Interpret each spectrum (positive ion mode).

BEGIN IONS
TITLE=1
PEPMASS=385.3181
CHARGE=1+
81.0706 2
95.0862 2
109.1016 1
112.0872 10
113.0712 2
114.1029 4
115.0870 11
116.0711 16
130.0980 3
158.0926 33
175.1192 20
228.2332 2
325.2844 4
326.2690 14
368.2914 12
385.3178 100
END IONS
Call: C20H41N4O3+; most likely C20H40N4O3 as [M+H]+. No structure assigned. Class: Carboxylic acids and derivatives. Elutes at 272 s.
Annotated peaks: m/z 385.3178 C20H41N4O3+ (precursor); m/z 368.2914 C20H38N3O3+ (loss of NH3); m/z 228.2332 C14H30NO+ (loss of C6H11N3O2); m/z 175.1192 C6H15N4O2+; m/z 158.0926 C6H12N3O2+; m/z 130.0980 C5H12N3O+; m/z 116.0711 C5H10NO2+; m/z 115.0870 C5H11N2O+; m/z 114.1029 C5H12N3+; m/z 113.0712 C5H9N2O+; m/z 112.0872 C5H10N3+; m/z 109.1016 C8H13+; m/z 95.0862 C7H11+; m/z 81.0706 C6H9+
Candidates for C20H40N4O3 [M+H]+, with the chance of each: C14:0 N-Acyl Arginine, CCCCCCCCCCCCCC(=O)NC(CCCN=C(N)N)C(=O)O, p=0.21; other, p=0.79

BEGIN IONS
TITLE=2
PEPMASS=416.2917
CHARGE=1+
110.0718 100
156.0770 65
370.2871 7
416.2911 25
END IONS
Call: C24H38N3O3+; most likely C24H37N3O3 as [M+H]+. No structure assigned. Class: Carboxylic acids and derivatives. Elutes at 277 s.
Annotated peaks: m/z 416.2911 C24H38N3O3+ (precursor); m/z 370.2871 C23H36N3O+ (loss of CH2O2); m/z 156.0770 C6H10N3O2+; m/z 110.0718 C5H8N3+

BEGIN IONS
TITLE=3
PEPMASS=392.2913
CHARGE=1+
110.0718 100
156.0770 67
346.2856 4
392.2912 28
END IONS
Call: C22H38N3O3+; most likely C22H37N3O3 as [M+H]+. No structure assigned. Class: Carboxylic acids and derivatives. Elutes at 278 s.
Annotated peaks: m/z 392.2912 C22H38N3O3+ (precursor); m/z 346.2856 C21H36N3O+ (loss of CH2O2); m/z 156.0770 C6H10N3O2+; m/z 110.0718 C5H8N3+

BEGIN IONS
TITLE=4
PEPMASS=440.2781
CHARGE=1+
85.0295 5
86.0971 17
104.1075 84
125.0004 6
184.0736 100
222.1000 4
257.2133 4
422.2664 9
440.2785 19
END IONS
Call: Level 3: LPC 12:0 | C20H42NO7P | [M+H]+. Elutes at 281 s.
Annotated peaks: m/z 440.2785 C20H43NO7P+ (precursor); m/z 184.0736 C5H15NO4P+; m/z 125.0004 C2H6O4P+; m/z 104.1075 C5H14NO+; m/z 86.0971 C5H12N+; m/z 85.0295 C4H5O2+

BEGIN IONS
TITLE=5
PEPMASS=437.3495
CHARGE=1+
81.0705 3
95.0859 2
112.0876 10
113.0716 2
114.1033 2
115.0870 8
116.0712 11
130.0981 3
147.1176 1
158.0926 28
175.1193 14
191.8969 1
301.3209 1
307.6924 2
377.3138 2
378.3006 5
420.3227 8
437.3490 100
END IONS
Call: C24H45N4O3+; most likely C24H44N4O3 as [M+H]+. No structure assigned. Elutes at 287 s.
Annotated peaks: m/z 437.3490 C24H45N4O3+ (precursor); m/z 420.3227 C24H42N3O3+ (loss of NH3); m/z 175.1193 C6H15N4O2+; m/z 158.0926 C6H12N3O2+; m/z 147.1176 C11H15+; m/z 130.0981 C5H12N3O+; m/z 116.0712 C5H10NO2+; m/z 115.0870 C5H11N2O+; m/z 114.1033 C5H12N3+; m/z 113.0716 C5H9N2O+; m/z 112.0876 C5H10N3+; m/z 95.0859 C7H11+; m/z 81.0705 C6H9+

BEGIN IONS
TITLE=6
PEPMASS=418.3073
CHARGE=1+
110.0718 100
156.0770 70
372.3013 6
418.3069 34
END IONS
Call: C24H40N3O3+; most likely C24H39N3O3 as [M+H]+. No structure assigned. Class: Carboxylic acids and derivatives. Elutes at 287 s.
Annotated peaks: m/z 418.3069 C24H40N3O3+ (precursor); m/z 372.3013 C23H38N3O+ (loss of CH2O2); m/z 156.0770 C6H10N3O2+; m/z 110.0718 C5H8N3+

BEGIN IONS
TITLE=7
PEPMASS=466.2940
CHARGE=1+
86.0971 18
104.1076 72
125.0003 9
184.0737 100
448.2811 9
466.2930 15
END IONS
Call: Fragments are those of a lysophosphatidylcholine. Mass fits LPC 14:1, C22H44NO7P, as [M+H]+. Elutes at 291 s.
Annotated peaks: m/z 466.2930 C22H45NO7P+ (precursor); m/z 184.0737 C5H15NO4P+; m/z 125.0003 C2H6O4P+; m/z 104.1076 C5H14NO+; m/z 86.0971 C5H12N+

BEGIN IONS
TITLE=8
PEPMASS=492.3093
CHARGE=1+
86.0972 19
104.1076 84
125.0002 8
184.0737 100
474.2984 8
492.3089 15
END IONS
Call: [M+H]+ of LPC 16:2, C24H46NO7P (rule-based lipid annotation). Elutes at 302 s.
Annotated peaks: m/z 492.3089 C24H47NO7P+ (precursor); m/z 474.2984 C24H45NO6P+ (loss of H2O); m/z 184.0737 C5H15NO4P+; m/z 125.0002 C2H6O4P+; m/z 104.1076 C5H14NO+; m/z 86.0972 C5H12N+

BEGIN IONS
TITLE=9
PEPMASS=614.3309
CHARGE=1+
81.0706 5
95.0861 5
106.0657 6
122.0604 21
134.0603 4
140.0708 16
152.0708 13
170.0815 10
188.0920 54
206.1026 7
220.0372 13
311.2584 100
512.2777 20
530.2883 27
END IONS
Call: C27H53NO12P+; most likely C27H52NO12P as [M+H]+. No structure assigned. Elutes at 307 s.
Annotated peaks: m/z 530.2883 C26H45NO8P+ (loss of CH8O4); m/z 512.2777 C26H43NO7P+ (loss of CH10O5); m/z 311.2584 C19H35O3+; m/z 220.0372 C7H11NO5P+; m/z 206.1026 C8H16NO5+; m/z 188.0920 C8H14NO4+; m/z 170.0815 C8H12NO3+; m/z 152.0708 C8H10NO2+; m/z 140.0708 C7H10NO2+; m/z 134.0603 C8H8NO+; m/z 122.0604 C7H8NO+; m/z 106.0657 C7H8N+; m/z 95.0861 C7H11+; m/z 81.0706 C6H9+
Candidates for C27H52NO12P [M+H]+, with the chance of each: CCCCCCC=CCCCCCCCC(=O)OCC(O)COP(=O)(O)OCCNCC1(O)OCC(O)C(O)C1O (in silico), p=0.13; CCCCCCC=CCCCCCCCC(=O)OC(CO)COP(=O)(O)OCCNCC1(O)OCC(O)C(O)C1O (in silico), p=0.06; other, p=0.81

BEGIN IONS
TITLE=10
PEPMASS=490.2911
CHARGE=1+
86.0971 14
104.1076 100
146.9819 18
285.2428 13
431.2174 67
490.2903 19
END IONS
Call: C22H46NO7P, seen as [M+Na]+: LPC 14:0. (lysophosphatidylcholine). Elutes at 309 s.
Annotated peaks: m/z 490.2903 C22H46NNaO7P+ (precursor); m/z 431.2174 C19H37NaO7P+ (loss of C3H9N); m/z 285.2428 C17H33O3+; m/z 146.9819 C2H5NaO4P+; m/z 104.1076 C5H14NO+; m/z 86.0971 C5H12N+

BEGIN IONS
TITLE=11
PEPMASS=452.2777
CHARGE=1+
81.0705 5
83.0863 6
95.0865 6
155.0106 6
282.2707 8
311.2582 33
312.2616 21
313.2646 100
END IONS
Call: Level 3: LPE 16:1 | C21H42NO7P | [M+H]+. Elutes at 316 s.
Annotated peaks: m/z 155.0106 C3H8O5P+; m/z 95.0865 C7H11+; m/z 83.0863 C6H11+; m/z 81.0705 C6H9+

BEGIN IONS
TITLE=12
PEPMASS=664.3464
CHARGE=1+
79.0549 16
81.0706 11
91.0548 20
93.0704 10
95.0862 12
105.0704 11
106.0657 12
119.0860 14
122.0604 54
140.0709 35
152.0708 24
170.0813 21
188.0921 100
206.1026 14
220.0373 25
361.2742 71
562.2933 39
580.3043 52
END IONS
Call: C31H55NO12P+; most likely C31H54NO12P as [M+H]+. No structure assigned. Elutes at 319 s.
Annotated peaks: m/z 580.3043 C30H47NO8P+ (loss of CH8O4); m/z 562.2933 C27H47O10P+•; m/z 361.2742 C23H37O3+; m/z 220.0373 C7H11NO5P+; m/z 206.1026 C8H16NO5+; m/z 188.0921 C8H14NO4+; m/z 170.0813 C8H12NO3+; m/z 152.0708 C8H10NO2+; m/z 140.0709 C7H10NO2+; m/z 122.0604 C7H8NO+; m/z 119.0860 C9H11+; m/z 106.0657 C7H8N+; m/z 105.0704 C8H9+; m/z 95.0862 C7H11+; m/z 93.0704 C7H9+; m/z 91.0548 C7H7+; m/z 81.0706 C6H9+; m/z 79.0549 C6H7+
Candidates for C31H54NO12P [M+H]+, with the chance of each: CCCCCC=CCC=CCC=CCC=CCCCC(=O)OC(CO)COP(=O)(O)OCCNCC1(O)OCC(O)C(O)C1O (in silico), p=0.14; CCCCCC=CCC=CCC=CCC=CCCCC(=O)OCC(O)COP(=O)(O)OCCNCC1(O)OCC(O)C(O)C1O (in silico), p=0.08; other, p=0.78

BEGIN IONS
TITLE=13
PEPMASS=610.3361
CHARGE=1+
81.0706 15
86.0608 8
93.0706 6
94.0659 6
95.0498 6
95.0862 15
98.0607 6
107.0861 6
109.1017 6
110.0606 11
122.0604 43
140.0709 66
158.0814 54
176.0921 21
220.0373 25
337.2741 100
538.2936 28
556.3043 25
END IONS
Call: Composition C28H53NO11P+; not identified further. Another ion of the same compound would help confirm this. Elutes at 324 s.
Annotated peaks: m/z 556.3043 C28H47NO8P+ (loss of 3 H2O); m/z 538.2936 C28H45NO7P+ (loss of H8O4); m/z 337.2741 C21H37O3+; m/z 220.0373 C7H11NO5P+; m/z 176.0921 C7H14NO4+; m/z 158.0814 C7H12NO3+; m/z 140.0709 C7H10NO2+; m/z 122.0604 C7H8NO+; m/z 110.0606 C6H8NO+; m/z 109.1017 C8H13+; m/z 107.0861 C8H11+; m/z 98.0607 C5H8NO+; m/z 95.0862 C7H11+; m/z 95.0498 C6H7O+; m/z 94.0659 C6H8N+; m/z 93.0706 C7H9+; m/z 86.0608 C4H8NO+; m/z 81.0706 C6H9+

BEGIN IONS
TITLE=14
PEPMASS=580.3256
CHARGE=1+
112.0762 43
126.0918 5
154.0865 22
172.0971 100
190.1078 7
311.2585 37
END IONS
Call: Composition C27H51NO10P+; not identified further. Class: Glycerophospholipids. Elutes at 324 s.
Annotated peaks: m/z 311.2585 C19H35O3+; m/z 190.1078 C8H16NO4+; m/z 172.0971 C8H14NO3+; m/z 154.0865 C8H12NO2+; m/z 126.0918 C7H12NO+; m/z 112.0762 C6H10NO+

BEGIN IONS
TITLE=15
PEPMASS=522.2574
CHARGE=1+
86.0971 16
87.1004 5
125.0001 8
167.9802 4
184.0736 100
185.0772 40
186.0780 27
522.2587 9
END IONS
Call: No annotation. Elutes at 324 s.

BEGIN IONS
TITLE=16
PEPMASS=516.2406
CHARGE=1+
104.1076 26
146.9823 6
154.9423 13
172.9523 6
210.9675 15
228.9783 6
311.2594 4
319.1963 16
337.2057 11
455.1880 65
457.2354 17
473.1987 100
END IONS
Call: No annotation. Elutes at 329 s.

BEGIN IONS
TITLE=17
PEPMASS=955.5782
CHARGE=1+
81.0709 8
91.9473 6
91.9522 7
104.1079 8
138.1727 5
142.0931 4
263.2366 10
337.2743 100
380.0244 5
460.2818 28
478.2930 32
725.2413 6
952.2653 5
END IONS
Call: Composition C46H89N2O14P2+; not identified further. Class: Glycerophospholipids. Elutes at 330 s.
Annotated peaks: m/z 337.2743 C21H37O3+; m/z 104.1079 C5H14NO+; m/z 81.0709 C6H9+

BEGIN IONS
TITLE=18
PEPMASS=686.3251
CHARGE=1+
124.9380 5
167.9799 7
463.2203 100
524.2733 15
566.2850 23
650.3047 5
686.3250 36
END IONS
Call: Not annotated. Elutes at 340 s.

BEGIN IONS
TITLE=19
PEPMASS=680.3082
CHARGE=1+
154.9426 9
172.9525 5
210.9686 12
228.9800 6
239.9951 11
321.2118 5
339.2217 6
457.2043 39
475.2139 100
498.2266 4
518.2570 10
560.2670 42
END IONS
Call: Unassigned. Elutes at 340 s.

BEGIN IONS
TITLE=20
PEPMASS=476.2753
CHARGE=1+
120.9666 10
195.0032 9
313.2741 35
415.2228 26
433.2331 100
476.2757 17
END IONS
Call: Lipid LPE 16:0 (C21H44NO7P, [M+Na]+), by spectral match. Elutes at 343 s.
Annotated peaks: m/z 476.2757 C21H44NNaO7P+ (precursor); m/z 433.2331 C19H39NaO7P+ (loss of C2H5N); m/z 415.2228 C19H37NaO6P+ (loss of C2H7NO); m/z 313.2741 C19H37O3+ (loss of C2H7NNaO4P); m/z 195.0032 C3H9NaO6P+

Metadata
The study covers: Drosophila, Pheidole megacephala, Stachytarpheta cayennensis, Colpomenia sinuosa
Instrument: Q Exactive
Material: insect
Method: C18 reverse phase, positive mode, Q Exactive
Extract: methanol-water (4:1)
Latitude and longitude as deposited: 21.62 N, 158.02 W
Data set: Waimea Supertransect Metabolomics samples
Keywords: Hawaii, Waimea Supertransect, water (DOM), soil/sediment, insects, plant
